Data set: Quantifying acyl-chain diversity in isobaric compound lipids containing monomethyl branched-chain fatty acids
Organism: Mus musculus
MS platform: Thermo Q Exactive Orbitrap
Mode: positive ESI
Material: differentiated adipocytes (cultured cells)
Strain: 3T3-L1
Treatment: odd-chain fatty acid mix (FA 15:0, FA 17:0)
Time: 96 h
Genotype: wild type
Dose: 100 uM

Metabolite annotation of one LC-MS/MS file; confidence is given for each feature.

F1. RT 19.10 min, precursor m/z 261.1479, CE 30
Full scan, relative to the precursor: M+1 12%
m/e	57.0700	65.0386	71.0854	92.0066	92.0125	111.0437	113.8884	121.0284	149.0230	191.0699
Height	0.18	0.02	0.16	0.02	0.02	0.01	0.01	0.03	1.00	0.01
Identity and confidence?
Composition C16H21O3+; not identified further. Estimated probability 1.00.
Fragment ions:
149.0230 C8H5O3+ (C8H16 lost)
71.0854 C5H11+ (C11H10O3 lost)
57.0700 C4H9+

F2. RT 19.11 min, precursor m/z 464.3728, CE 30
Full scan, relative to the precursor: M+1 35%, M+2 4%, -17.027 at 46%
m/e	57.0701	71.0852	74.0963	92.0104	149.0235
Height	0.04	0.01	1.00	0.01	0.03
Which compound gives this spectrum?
Best ion formula, uncertain: C28H50NO4+. Estimated probability 0.78.
Fragment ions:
74.0963 C4H12N+
57.0701 C4H9+

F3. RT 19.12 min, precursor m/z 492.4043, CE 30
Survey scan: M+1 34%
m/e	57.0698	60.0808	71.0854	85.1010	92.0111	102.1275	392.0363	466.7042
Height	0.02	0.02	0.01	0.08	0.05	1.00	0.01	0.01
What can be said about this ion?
Best ion formula, uncertain: C30H54NO4+. Estimated probability 0.81.
Fragment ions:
85.1010 C6H13+

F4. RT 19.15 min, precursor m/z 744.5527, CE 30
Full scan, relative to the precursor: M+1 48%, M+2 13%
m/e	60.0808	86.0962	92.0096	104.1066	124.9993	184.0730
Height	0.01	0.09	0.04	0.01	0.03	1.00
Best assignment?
Composition C41H79NO8P+; not identified further. Estimated probability 1.00.
Fragment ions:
184.0730 C5H15NO4P+
86.0962 C5H12N+

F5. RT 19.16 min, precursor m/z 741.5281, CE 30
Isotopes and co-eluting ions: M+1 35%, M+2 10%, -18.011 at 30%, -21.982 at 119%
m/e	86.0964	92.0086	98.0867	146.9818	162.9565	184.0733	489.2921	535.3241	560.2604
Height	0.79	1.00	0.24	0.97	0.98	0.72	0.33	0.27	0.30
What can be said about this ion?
No annotation.

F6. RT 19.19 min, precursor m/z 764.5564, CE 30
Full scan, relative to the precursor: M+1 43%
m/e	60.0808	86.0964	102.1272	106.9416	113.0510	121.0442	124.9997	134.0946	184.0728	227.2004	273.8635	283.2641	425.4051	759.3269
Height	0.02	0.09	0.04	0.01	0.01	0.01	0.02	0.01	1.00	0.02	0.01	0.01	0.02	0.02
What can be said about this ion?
Lipid: PC O-36:6 (C44H78NO7P, [M+H]+).
Fragment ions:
184.0728 C5H15NO4P+
102.1272 C6H16N+
86.0964 C5H12N+

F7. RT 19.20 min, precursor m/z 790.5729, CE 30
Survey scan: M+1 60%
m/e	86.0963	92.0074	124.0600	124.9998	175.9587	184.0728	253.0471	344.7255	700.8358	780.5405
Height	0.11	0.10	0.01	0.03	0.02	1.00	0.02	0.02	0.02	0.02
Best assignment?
Level 3: PC O-38:7 | C46H80NO7P | [M+H]+. Only the total of carbons and double bonds is known.
Fragment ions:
184.0728 C5H15NO4P+
86.0963 C5H12N+

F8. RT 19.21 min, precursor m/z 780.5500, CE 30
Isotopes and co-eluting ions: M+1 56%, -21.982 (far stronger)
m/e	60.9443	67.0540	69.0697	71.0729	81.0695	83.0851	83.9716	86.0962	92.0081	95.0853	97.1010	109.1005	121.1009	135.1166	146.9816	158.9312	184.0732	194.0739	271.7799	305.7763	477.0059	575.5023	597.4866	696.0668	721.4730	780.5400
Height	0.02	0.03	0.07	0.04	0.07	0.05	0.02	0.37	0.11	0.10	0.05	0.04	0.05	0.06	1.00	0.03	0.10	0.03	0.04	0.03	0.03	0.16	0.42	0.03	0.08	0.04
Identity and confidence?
C42H80NNaO8P+; most likely C42H80NO8P as [M+Na]+. No structure assigned. Estimated probability 0.96.
Fragment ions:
597.4866 C39H65O4+ (C3H15NNaO4P lost)
575.5023 C37H67O4+
146.9816 C2H5NaO4P+
135.1166 C10H15+
121.1009 C9H13+
97.1010 C7H13+
95.0853 C7H11+
86.0962 C5H12N+
83.0851 C6H11+
81.0695 C6H9+
69.0697 C5H9+
